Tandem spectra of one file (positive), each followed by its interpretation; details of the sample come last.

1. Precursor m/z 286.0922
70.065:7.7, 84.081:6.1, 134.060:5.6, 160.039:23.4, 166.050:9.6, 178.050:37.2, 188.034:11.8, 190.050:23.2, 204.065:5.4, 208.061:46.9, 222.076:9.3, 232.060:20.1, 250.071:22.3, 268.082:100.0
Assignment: Likely formula C12H15NO7 ([M+H]+, ion C12H16NO7+). Estimated probability 0.98. Retention 0.4 min.
Peak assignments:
268.082: C12H14NO6+
250.071: C12H12NO5+
232.060: C12H10NO4+
222.076: C11H12NO4+
208.061: C10H10NO4+
204.065: C11H10NO3+
190.050: C10H8NO3+
188.034: C10H6NO3+
178.050: C9H8NO3+
166.050: C8H8NO3+
160.039: C9H6NO2+
134.060: C8H8NO+
84.081: C5H10N+
70.065: C4H8N+

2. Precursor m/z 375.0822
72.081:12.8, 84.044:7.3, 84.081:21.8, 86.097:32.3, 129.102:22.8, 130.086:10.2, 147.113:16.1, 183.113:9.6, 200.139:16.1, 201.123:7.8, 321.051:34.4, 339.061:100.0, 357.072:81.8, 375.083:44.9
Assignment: Ion C17H15N2O8+; neutral C17H14N2O8, RDBE 12; structure open. Retention 0.5 min.
Peak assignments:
375.083: precursor
357.072: C17H13N2O7+
339.061: C17H11N2O6+
321.051: C17H9N2O5+
84.044: C4H6NO+

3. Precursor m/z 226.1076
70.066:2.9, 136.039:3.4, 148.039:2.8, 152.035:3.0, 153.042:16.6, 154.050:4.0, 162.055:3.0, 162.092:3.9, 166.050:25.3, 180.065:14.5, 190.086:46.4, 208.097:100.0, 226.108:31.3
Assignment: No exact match. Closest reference: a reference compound, O=C(O)c1ccc(O)c(NCC(O)CO)c1 ([M+H]+ 228.0866), shifted by -1.9793 (+CH2 -O). So [M+H]+ of C11H15NO4. Retention 0.9 min.
Peak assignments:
226.108: precursor
208.097: C11H14NO3+
190.086: C11H12NO2+
180.065: C9H10NO3+
166.050: C8H8NO3+
162.092: C10H12NO+
162.055: C9H8NO2+
154.050: C7H8NO3+
153.042: C7H7NO3+•
152.035: C7H6NO3+
148.039: C8H6NO2+
136.039: C7H6NO2+

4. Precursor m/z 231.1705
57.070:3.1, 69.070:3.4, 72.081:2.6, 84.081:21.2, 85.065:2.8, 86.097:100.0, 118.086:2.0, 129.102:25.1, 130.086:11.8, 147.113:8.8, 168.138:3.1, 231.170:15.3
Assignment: Likely formula C11H22N2O3 ([M+H]+, ion C11H23N2O3+). Likely class: Carboxylic acids and derivatives. Estimated probability 1.00. Retention 0.6 min.
Peak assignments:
231.170: precursor
147.113: C6H15N2O2+
130.086: C6H12NO2+
129.102: C6H13N2O+
86.097: C5H12N+
84.081: C5H10N+

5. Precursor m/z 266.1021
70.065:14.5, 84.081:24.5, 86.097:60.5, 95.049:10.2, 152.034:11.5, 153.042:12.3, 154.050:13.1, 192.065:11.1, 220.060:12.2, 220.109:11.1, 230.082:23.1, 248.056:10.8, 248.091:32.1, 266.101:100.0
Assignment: Tentative composition C13H16NO5+. Estimated probability 0.76. Retention 0.7 min.
Peak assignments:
266.101: precursor
248.091: C13H14NO4+
230.082: C13H12NO3+
220.060: C11H10NO4+
192.065: C10H10NO3+
154.050: C7H8NO3+
153.042: C7H7NO3+•
152.034: C7H6NO3+
95.049: C6H7O+
86.097: C5H12N+
84.081: C5H10N+
70.065: C4H8N+

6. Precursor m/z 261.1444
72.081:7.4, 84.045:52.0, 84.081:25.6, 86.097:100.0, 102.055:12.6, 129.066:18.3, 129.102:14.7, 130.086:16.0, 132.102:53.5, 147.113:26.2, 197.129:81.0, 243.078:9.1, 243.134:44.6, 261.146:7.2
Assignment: Likely formula C11H20N2O5 ([M+H]+, ion C11H21N2O5+). Likely class: Carboxylic acids and derivatives. Estimated probability 0.97. Retention 0.6 min.
Chance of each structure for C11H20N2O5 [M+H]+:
Glu-Leu, CC(C)CC(NC(=O)C(N)CCC(=O)O)C(=O)O 0.19
glutamylisoleucine, CCC(C)C(NC(=O)C(N)CCC(=O)O)C(=O)O 0.10
other 0.71
Peak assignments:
261.146: precursor
243.134: C11H19N2O4+
197.129: C10H17N2O2+
147.113: C6H15N2O2+
132.102: C6H14NO2+
130.086: C6H12NO2+
129.102: C6H13N2O+
129.066: C5H9N2O2+
102.055: C4H8NO2+
86.097: C5H12N+
84.081: C5H10N+
84.045: C4H6NO+
72.081: C4H10N+

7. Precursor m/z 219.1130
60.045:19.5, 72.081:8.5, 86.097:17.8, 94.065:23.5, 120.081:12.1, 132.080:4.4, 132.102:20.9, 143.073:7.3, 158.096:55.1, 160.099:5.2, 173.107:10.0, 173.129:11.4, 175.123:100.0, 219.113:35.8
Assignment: Tentative composition C12H15N2O2+. Estimated probability 0.52. Retention 0.7 min.
Peak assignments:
219.113: precursor
175.123: C11H15N2+
173.107: C11H13N2+
158.096: C11H12N+
132.080: C9H10N+
120.081: C8H10N+
94.065: C6H8N+
72.081: C4H10N+
60.045: C2H6NO+

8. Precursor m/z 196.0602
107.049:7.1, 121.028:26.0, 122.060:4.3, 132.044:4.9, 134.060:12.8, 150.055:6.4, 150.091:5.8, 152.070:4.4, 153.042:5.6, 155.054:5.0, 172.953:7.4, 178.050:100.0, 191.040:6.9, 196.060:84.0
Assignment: The ion is C9H10NO4+. Estimated probability 1.00. Retention 0.5 min.
Peak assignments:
196.060: precursor
178.050: C9H8NO3+
152.070: C8H10NO2+
150.055: C8H8NO2+
134.060: C8H8NO+
132.044: C8H6NO+
122.060: C7H8NO+
121.028: C7H5O2+
107.049: C7H7O+

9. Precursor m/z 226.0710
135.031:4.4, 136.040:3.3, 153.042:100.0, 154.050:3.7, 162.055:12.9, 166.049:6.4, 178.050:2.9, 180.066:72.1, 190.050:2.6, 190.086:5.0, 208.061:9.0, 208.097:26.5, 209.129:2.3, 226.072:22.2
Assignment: Likely formula C10H11NO5 ([M+H]+, ion C10H12NO5+). Likely class: Carboxylic acids and derivatives. Estimated probability 0.99. Retention 0.6 min.
Chance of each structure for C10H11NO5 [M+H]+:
CC(Nc1cc(C(=O)O)ccc1O)C(=O)O 0.30
other 0.70
Peak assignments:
226.072: precursor
208.061: C10H10NO4+
180.066: C9H10NO3+
166.049: C8H8NO3+
162.055: C9H8NO2+
153.042: C7H7NO3+•

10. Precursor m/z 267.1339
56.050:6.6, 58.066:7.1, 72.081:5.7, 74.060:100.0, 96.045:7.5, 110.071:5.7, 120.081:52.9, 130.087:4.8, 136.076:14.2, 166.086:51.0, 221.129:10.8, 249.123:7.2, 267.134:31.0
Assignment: [M+H]+, C13H18N2O4, CC(O)C(N)C(=O)NC(Cc1ccccc1)C(=O)O, H-Thr-Phe-OH [level 2]. Compound class: Carboxylic acids and derivatives. Retention 0.8 min.
Peak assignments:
267.134: precursor
249.123: C13H17N2O3+
221.129: C12H17N2O2+
166.086: C9H12NO2+
136.076: C8H10NO+
120.081: C8H10N+ phenylalanine immonium
74.060: C3H8NO+
72.081: C4H10N+
58.066: C3H8N+
56.050: C3H6N+

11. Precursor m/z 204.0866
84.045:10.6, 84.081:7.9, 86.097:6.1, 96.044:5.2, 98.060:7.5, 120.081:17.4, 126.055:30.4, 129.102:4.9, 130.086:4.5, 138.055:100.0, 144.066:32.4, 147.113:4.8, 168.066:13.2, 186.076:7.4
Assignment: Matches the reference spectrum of N-acetylglucosamine. Formula C8H15NO6, ion [M+H-H2O]+, structure CC(O)=NC1C(O)OC(CO)C(O)C1O. The isomer N-Acetyl-D-Mannosamine (CC(=O)NC(C=O)C(O)C(O)C(O)CO) fits about as well. Belongs to Organic oxygen compounds / Organooxygen compounds. Retention 0.7 min.
Peak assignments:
186.076: C8H12NO4+
168.066: C8H10NO3+
144.066: C6H10NO3+
138.055: C7H8NO2+
126.055: C6H8NO2+
98.060: C5H8NO+
96.044: C5H6NO+
84.045: C4H6NO+

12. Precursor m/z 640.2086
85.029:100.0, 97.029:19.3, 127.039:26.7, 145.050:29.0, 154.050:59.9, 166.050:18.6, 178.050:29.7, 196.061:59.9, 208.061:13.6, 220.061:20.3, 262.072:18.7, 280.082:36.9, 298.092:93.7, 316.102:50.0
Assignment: The ion is C25H38NO18+. Estimated probability 0.99. Retention 0.5 min.
Peak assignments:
316.102: C13H18NO8+
298.092: C13H16NO7+
280.082: C13H14NO6+
262.072: C13H12NO5+
220.061: C11H10NO4+
208.061: C10H10NO4+
196.061: C9H10NO4+
178.050: C9H8NO3+
166.050: C8H8NO3+
154.050: C7H8NO3+
145.050: C6H9O4+
127.039: C6H7O3+
97.029: C5H5O2+
85.029: C4H5O2+

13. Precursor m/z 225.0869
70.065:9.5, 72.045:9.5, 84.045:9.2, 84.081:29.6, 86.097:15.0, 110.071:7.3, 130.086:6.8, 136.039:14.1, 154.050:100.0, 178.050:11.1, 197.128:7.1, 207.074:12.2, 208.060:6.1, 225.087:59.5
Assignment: The ion is C10H13N2O4+. Estimated probability 1.00. Retention 0.5 min.
Peak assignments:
225.087: precursor
208.060: C10H10NO4+
178.050: C9H8NO3+
154.050: C7H8NO3+
136.039: C7H6NO2+
84.081: C5H10N+
84.045: C4H6NO+
72.045: C3H6NO+
70.065: C4H8N+

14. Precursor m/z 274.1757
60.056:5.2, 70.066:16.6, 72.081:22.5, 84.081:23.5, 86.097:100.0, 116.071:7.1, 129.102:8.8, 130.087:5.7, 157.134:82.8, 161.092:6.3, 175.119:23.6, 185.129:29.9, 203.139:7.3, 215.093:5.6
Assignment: Likely formula C12H23N3O4 ([M+H]+, ion C12H24N3O4+). Likely class: Polypeptides. Estimated probability 0.98. Retention 0.6 min.
Chance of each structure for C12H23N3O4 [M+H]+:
Ile-Ala-Ala, CCC(C)C(N)C(=O)NC(C)C(=O)NC(C)C(=O)O 0.15
Leu-Ala-Ala, CC(C)CC(N)C(=O)NC(C)C(=O)NC(C)C(=O)O 0.11
other 0.74
Peak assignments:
203.139: C9H19N2O3+
185.129: C9H17N2O2+
161.092: C6H13N2O3+
157.134: C8H17N2O+
130.087: C6H12NO2+
129.102: C6H13N2O+
116.071: C5H10NO2+
86.097: C5H12N+
84.081: C5H10N+
72.081: C4H10N+
70.066: C4H8N+

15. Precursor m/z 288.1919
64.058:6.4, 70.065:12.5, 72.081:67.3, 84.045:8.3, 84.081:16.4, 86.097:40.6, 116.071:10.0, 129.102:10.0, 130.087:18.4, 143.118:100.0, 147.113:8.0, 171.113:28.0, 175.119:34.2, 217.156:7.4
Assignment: Likely formula C13H25N3O4 ([M+H]+, ion C13H26N3O4+). Estimated probability 0.93. Retention 0.8 min.
Chance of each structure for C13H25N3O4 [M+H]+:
Gly-Ile-Val, CCC(C)C(NC(=O)CN)C(=O)NC(C(=O)O)C(C)C 0.30
Gly-Leu-Val, CC(C)CC(NC(=O)CN)C(=O)NC(C(=O)O)C(C)C 0.08
other 0.62
Peak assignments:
171.113: C8H15N2O2+
147.113: C6H15N2O2+
143.118: C7H15N2O+
130.087: C6H12NO2+
129.102: C6H13N2O+
116.071: C5H10NO2+
86.097: C5H12N+
84.081: C5H10N+
84.045: C4H6NO+
72.081: C4H10N+
70.065: C4H8N+

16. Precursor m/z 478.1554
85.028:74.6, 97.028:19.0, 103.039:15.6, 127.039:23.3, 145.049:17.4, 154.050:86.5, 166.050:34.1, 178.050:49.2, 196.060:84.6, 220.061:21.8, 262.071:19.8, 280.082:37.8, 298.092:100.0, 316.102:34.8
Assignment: The ion is C19H28NO13+. Likely class: Benzene and substituted derivatives. Estimated probability 1.00. Retention 0.5 min.
Peak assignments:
316.102: C13H18NO8+
298.092: C13H16NO7+
280.082: C13H14NO6+
262.071: C13H12NO5+
220.061: C11H10NO4+
196.060: C9H10NO4+
178.050: C9H8NO3+
166.050: C8H8NO3+
154.050: C7H8NO3+
145.049: C6H9O4+
127.039: C6H7O3+
103.039: C4H7O3+
97.028: C5H5O2+
85.028: C4H5O2+

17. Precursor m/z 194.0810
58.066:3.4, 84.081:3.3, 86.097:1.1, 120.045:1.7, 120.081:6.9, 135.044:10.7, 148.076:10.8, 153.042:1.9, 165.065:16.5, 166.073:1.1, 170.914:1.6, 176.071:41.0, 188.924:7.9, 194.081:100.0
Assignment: The ion is C10H12NO3+. Estimated probability 0.97. Retention 0.5 min.
Peak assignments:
194.081: precursor
176.071: C10H10NO2+
148.076: C9H10NO+
135.044: C8H7O2+
120.081: C8H10N+
120.045: C7H6NO+
58.066: C3H8N+

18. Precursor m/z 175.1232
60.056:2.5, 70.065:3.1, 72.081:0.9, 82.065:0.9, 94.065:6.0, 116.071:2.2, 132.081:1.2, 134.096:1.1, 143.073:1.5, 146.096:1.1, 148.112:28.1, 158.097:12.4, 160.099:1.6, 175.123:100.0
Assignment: The ion is C11H15N2+. May be an in-source fragment. Estimated probability 0.97. Retention 0.7 min.
Peak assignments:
175.123: precursor
158.097: C11H12N+
148.112: C10H14N+
132.081: C9H10N+
94.065: C6H8N+
70.065: C4H8N+

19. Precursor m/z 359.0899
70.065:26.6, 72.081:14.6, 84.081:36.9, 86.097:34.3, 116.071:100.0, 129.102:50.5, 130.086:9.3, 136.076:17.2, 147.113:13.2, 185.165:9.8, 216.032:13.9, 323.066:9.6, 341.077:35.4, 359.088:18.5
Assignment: Likely formula C14H18N2O7S ([M+H]+, ion C14H19N2O7S+). Likely class: Carboxylic acids and derivatives. Estimated probability 0.94. Retention 0.6 min.
Chance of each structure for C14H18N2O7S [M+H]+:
NC(Cc1ccc(OS(=O)(=O)O)cc1)C(=O)N1CCCC1C(=O)O (in silico) 0.21
other 0.79
Peak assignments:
359.088: precursor
216.032: C8H10NO4S+
147.113: C6H15N2O2+
136.076: C8H10NO+
130.086: C6H12NO2+
129.102: C6H13N2O+
116.071: C5H10NO2+
86.097: C5H12N+
84.081: C5H10N+
72.081: C4H10N+
70.065: C4H8N+

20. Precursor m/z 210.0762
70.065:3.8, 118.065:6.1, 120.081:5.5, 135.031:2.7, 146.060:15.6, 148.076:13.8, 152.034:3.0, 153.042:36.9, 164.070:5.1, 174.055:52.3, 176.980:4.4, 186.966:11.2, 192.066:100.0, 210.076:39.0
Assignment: Likely formula C10H11NO4 ([M+H]+, ion C10H12NO4+). Estimated probability 0.94. Retention 0.8 min.
Chance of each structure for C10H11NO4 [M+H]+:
CC(=O)CNc1cc(C(=O)O)ccc1O 0.24
other 0.76
Peak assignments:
210.076: precursor
192.066: C10H10NO3+
174.055: C10H8NO2+
164.070: C9H10NO2+
153.042: C7H7NO3+•
148.076: C9H10NO+
146.060: C9H8NO+
120.081: C8H10N+
118.065: C8H8N+

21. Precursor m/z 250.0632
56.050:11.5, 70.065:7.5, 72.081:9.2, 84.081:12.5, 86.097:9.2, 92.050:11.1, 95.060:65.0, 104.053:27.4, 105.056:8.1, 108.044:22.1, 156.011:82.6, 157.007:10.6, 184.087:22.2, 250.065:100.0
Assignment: Best structure, with high confidence: Sulfapyridine, Nc1ccc(S(=O)(=O)Nc2ccccn2)cc1 (C11H11N3O2S, [M+H]+). Likely class: Benzene and substituted derivatives. Estimated probability 0.99. Retention 0.6 min.
Chance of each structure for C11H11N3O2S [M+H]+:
Sulfapyridine, Nc1ccc(S(=O)(=O)Nc2ccccn2)cc1 0.99
other 0.01
Peak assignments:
250.065: precursor
184.087: C11H10N3+
157.007: C5H5N2O2S+
156.011: C6H6NO2S+
108.044: C6H6NO+
95.060: C5H7N2+
92.050: C6H6N+
70.065: C4H8N+
56.050: C3H6N+

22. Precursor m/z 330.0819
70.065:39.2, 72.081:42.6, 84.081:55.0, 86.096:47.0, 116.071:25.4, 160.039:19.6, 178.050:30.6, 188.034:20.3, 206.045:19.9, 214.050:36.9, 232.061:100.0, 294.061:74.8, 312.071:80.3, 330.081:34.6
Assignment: The ion is C13H16NO9+. Estimated probability 1.00. Retention 0.5 min.
Peak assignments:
330.081: precursor
312.071: C13H14NO8+
294.061: C13H12NO7+
232.061: C12H10NO4+
214.050: C12H8NO3+
206.045: C10H8NO4+
188.034: C10H6NO3+
178.050: C9H8NO3+
160.039: C9H6NO2+
116.071: C5H10NO2+
86.096: C5H12N+
84.081: C5H10N+
72.081: C4H10N+
70.065: C4H8N+

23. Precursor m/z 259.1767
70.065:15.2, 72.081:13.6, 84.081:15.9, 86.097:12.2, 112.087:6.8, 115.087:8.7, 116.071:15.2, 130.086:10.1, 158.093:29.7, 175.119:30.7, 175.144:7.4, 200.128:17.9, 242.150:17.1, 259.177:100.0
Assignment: C11H22N4O3, [M+H]+: Arg-C5:0 or an isomer (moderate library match). CCCCC(=O)NC(CCCNC(=N)N)C(=O)O. Retention 0.7 min.
Peak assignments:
259.177: precursor
242.150: C11H20N3O3+
200.128: C10H18NO3+
175.119: C6H15N4O2+
158.093: C6H12N3O2+
116.071: C5H10NO2+
115.087: C5H11N2O+
112.087: C5H10N3+
86.097: C5H12N+
72.081: C4H10N+
70.065: C4H8N+

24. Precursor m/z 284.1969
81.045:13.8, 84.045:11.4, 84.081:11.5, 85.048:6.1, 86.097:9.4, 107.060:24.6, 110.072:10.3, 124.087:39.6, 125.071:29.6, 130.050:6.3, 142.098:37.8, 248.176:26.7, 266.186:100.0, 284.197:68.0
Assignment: Likely formula C14H25N3O3 ([M+H]+, ion C14H26N3O3+). Estimated probability 0.96. Retention 0.7 min.
Chance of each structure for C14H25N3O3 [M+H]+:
CCCCCC(O)CC(=O)NC(CO)Cc1cnc[nH]1 (in silico) 0.07
CCC(O)CCCCC(=O)NC(CO)Cc1cnc[nH]1 (in silico) 0.03
O=C(CCCCCCCO)NC(CO)Cc1cnc[nH]1 (in silico) 0.03
other 0.87
Peak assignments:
284.197: precursor
266.186: C14H24N3O2+
248.176: C14H22N3O+
142.098: C6H12N3O+
130.050: C5H8NO3+
125.071: C6H9N2O+
124.087: C6H10N3+
110.072: C5H8N3+
107.060: C6H7N2+
86.097: C5H12N+
84.081: C5H10N+
84.045: C4H6NO+
81.045: C4H5N2+

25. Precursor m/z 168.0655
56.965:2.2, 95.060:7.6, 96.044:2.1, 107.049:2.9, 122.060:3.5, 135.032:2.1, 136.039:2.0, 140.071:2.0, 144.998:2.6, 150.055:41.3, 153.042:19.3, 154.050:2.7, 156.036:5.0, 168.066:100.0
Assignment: The ion is C8H10NO3+. May be an in-source fragment. Estimated probability 1.00. Retention 0.4 min.
Peak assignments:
168.066: precursor
154.050: C7H8NO3+
153.042: C7H7NO3+•
150.055: C8H8NO2+
140.071: C7H10NO2+
136.039: C7H6NO2+
122.060: C7H8NO+
107.049: C7H7O+
96.044: C5H6NO+

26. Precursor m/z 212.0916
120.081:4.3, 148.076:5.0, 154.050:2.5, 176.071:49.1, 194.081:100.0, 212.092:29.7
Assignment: The ion is C10H14NO4+. Likely class: Benzene and substituted derivatives. Estimated probability 1.00. Retention 0.5 min.
Peak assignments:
212.092: precursor
194.081: C10H12NO3+
176.071: C10H10NO2+
148.076: C9H10NO+
120.081: C8H10N+

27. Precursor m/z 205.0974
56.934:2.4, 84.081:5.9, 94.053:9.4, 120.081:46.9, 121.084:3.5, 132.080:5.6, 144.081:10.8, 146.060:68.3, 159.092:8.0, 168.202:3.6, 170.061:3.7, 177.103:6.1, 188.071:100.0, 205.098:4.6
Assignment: The ion is C11H13N2O2+. Estimated probability 1.00. Retention 0.8 min.
Chance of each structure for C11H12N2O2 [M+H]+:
O=C1CNC(=O)C(Cc2ccccc2)N1 0.24
other 0.76
Peak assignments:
205.098: precursor
188.071: C11H10NO2+
177.103: C10H13N2O+
159.092: C10H11N2+
146.060: C9H8NO+
144.081: C10H10N+
132.080: C9H10N+
120.081: C8H10N+
84.081: C5H10N+

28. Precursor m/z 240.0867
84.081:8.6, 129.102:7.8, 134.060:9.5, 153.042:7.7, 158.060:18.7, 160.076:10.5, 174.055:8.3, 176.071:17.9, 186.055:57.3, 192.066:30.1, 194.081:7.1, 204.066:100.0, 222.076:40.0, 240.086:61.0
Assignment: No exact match. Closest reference: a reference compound, O=C(O)c1cccc(O)c1NCC(O)CO ([M+H]+ 228.0866), shifted by +12.0000 (+C). Likely C11H13NO5, observed as [M+H]+. Treat the relationship as a lead only. Retention 0.7 min.
Peak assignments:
240.086: precursor
222.076: C11H12NO4+
204.066: C11H10NO3+
192.066: C10H10NO3+
186.055: C11H8NO2+
176.071: C10H10NO2+
174.055: C10H8NO2+
160.076: C10H10NO+
158.060: C10H8NO+
134.060: C8H8NO+

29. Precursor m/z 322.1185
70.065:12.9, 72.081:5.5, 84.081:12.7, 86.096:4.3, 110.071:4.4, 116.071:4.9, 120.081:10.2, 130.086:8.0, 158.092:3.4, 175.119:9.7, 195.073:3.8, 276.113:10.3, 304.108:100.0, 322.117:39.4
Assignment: Likely formula C18H15N3O3 ([M+H]+, ion C18H16N3O3+). Estimated probability 0.83. Retention 0.4 min.
Chance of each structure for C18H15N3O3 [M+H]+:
Brevianamide M, O=C1NC(O)c2nc3ccccc3c(=O)n2C1Cc1ccccc1 0.50
O=C1C2=C(C3=NCCc4c[nH]c1c43)C1(C=CC(=O)C3OC31)CCN2 (in silico) 0.05
other 0.45
Peak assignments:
322.117: precursor
304.108: C18H14N3O2+
276.113: C17H14N3O+
120.081: C8H10N+
110.071: C5H8N3+
70.065: C4H8N+

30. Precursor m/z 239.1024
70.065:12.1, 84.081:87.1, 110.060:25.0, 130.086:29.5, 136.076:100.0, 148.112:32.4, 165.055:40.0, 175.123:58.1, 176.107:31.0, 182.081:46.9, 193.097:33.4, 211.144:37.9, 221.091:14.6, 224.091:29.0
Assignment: Gly-Tyr, NCC(=O)NC(Cc1ccc(O)cc1)C(=O)O or a close isomer (C11H14N2O4, [M+H]+). Likely class: Carboxylic acids and derivatives. Estimated probability 0.94. Retention 0.4 min.
Chance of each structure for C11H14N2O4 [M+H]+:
Gly-Tyr, NCC(=O)NC(Cc1ccc(O)cc1)C(=O)O 0.94
other 0.06
Peak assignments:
221.091: C11H13N2O3+
193.097: C10H13N2O2+
182.081: C9H12NO3+
165.055: C9H9O3+
148.112: C10H14N+
136.076: C8H10NO+
130.086: C6H12NO2+
110.060: C6H8NO+
84.081: C5H10N+
70.065: C4H8N+

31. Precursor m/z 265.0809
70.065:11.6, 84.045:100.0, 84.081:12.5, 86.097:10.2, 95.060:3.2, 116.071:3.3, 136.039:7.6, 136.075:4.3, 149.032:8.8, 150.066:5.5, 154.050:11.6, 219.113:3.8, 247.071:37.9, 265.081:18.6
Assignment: The ion is C12H13N2O5+. Estimated probability 1.00. Retention 0.5 min.
Chance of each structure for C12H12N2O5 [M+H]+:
O=C1CCC(C(=O)Nc2ccc(O)c(C(=O)O)c2)N1 0.11
O=C1CCC(C(=O)Nc2cc(C(=O)O)ccc2O)N1 0.04
other 0.85
Peak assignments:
265.081: precursor
247.071: C12H11N2O4+
154.050: C7H8NO3+
136.075: C8H10NO+
136.039: C7H6NO2+
84.045: C4H6NO+
70.065: C4H8N+

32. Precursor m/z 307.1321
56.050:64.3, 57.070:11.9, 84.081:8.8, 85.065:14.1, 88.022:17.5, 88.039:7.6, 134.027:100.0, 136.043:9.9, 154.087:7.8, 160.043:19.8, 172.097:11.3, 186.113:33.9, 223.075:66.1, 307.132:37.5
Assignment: C12H22N2O5S, [M+H]+: OC(=O)C(CCSCC(N)C(=O)O)NC(=O)CCCC or an isomer (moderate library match). Retention 0.8 min.
Peak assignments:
307.132: precursor
223.075: C7H15N2O4S+
186.113: C9H16NO3+
172.097: C8H14NO3+
160.043: C6H10NO2S+
154.087: C8H12NO2+
136.043: C4H10NO2S+
134.027: C4H8NO2S+
88.039: C3H6NO2+
88.022: C3H6NS+
85.065: C5H9O+
84.081: C5H10N+
57.070: C4H9+
56.050: C3H6N+

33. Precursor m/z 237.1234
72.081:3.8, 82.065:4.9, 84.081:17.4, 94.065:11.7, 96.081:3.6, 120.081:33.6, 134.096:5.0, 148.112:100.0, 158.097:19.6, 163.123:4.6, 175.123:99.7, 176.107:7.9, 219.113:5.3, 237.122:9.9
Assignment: The ion is C12H17N2O3+. Estimated probability 1.00. Retention 0.6 min.
Chance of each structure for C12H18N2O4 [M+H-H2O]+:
pyrraline, NC(CCCCn1c(C=O)ccc1CO)C(=O)O 0.25
other 0.75
Peak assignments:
237.122: precursor
219.113: C12H15N2O2+
176.107: C11H14NO+
175.123: C11H15N2+
163.123: C10H15N2+
158.097: C11H12N+
148.112: C10H14N+
134.096: C9H12N+
120.081: C8H10N+
94.065: C6H8N+
84.081: C5H10N+
82.065: C5H8N+

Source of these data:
Species: Homo sapiens
MS platform: Q Exactive
Study design: Pilot metabolomics of people with rheumatoid arthritis on a diet intervention. Feces, blood plasma and blood serum were sampled before (day -14), at start (day 0) and after (day +14) the diet.
Sample: material: feces; treatment: Rox diet; time: day 0 of diet; clinical group: rheumatoid arthritis
Project: Pilot Data - Human Rheumatoid arthritis
